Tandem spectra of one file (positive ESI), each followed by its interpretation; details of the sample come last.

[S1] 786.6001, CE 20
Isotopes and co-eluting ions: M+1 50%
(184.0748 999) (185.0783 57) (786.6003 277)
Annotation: The ion is C44H85NO8P+. Class: Glycerophospholipids. (p = 0.95). RT = 277 s

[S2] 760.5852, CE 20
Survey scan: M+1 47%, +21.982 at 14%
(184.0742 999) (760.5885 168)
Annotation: Level 3: PC 34:1 | C42H82NO8P | [M+H]+. RT = 277 s

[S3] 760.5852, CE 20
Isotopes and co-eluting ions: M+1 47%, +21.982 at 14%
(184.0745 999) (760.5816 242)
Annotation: phosphatidylcholine; PC 34:1; C42H82NO8P; [M+H]+. Sum composition; the individual chains are not resolved. RT = 278 s

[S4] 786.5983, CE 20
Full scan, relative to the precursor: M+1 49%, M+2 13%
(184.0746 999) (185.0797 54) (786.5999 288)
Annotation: The ion is C44H85NO8P+. Class: Glycerophospholipids. (p = 1.00). RT = 279 s

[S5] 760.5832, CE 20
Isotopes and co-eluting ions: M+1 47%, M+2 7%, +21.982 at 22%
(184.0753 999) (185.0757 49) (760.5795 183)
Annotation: PC 34:1, C42H82NO8P, [M+H]+; phosphatidylcholine by its class-specific fragments. Only the total of carbons and double bonds is known. RT = 279 s.
Fragment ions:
  184.0753 = C12H10NO+
  760.5795 = C42H83NO8P+ precursor

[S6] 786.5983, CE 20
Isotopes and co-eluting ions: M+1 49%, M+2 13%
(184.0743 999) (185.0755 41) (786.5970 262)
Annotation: The ion is C44H85NO8P+. Class: Glycerophospholipids. (p = 1.00). RT = 279 s

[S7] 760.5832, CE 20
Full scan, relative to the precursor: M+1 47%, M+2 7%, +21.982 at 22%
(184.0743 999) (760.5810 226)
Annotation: PC 34:1, C42H82NO8P, [M+H]+; phosphatidylcholine by its class-specific fragments. Only the total of carbons and double bonds is known. RT = 280 s

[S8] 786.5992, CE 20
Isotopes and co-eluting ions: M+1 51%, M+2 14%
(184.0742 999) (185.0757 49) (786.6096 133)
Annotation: Level 3: PC 36:2 | C44H84NO8P | [M+H]+. Only the total of carbons and double bonds is known. RT = 280 s

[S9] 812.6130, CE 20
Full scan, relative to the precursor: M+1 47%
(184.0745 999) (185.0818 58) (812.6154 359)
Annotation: phosphatidylcholine; PC 38:3; C46H86NO8P; [M+H]+. RT = 280 s.
Fragment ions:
  185.0818 = C9H13O4+
  812.6154 = C46H87NO8P+ precursor

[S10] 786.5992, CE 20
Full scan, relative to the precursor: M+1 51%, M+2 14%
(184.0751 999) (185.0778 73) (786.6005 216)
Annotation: Lipid: PC 36:2 (C44H84NO8P, [M+H]+). Only the total of carbons and double bonds is known. RT = 281 s.
Fragment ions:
  184.0751 = C12H10NO+
  786.6005 = C44H85NO8P+ precursor

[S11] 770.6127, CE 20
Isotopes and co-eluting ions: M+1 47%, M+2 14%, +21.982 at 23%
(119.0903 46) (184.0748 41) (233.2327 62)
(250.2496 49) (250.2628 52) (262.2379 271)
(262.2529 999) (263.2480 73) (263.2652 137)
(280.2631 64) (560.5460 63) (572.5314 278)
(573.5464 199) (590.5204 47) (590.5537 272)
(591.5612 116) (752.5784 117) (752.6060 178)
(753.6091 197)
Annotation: C44H84NO9+; most likely C44H83NO9 as [M+H]+. No structure assigned. Class: Sphingolipids. (p = 0.91). RT = 281 s.
Fragment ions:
  184.0748 = C12H10NO+
  262.2379 = C14H32NO3+
  262.2529 = C18H32N+
  280.2631 = C18H34NO+
  573.5464 = C35H73O5+
  590.5537 = C38H72NO3+
  752.6060 = C44H82NO8+

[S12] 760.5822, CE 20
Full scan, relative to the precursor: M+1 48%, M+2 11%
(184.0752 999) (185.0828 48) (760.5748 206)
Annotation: Lipid: PC 34:1 (C42H82NO8P, [M+H]+). RT = 282 s.
Fragment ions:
  184.0752 = C12H10NO+

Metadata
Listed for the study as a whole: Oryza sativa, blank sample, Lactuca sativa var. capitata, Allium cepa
Acquired on: Waters Xevo G2 Q-Tof
Sample metadata: tissue: Endosperm; organism: Triticum aestivum; cultivar: Nanbu komugi
Project: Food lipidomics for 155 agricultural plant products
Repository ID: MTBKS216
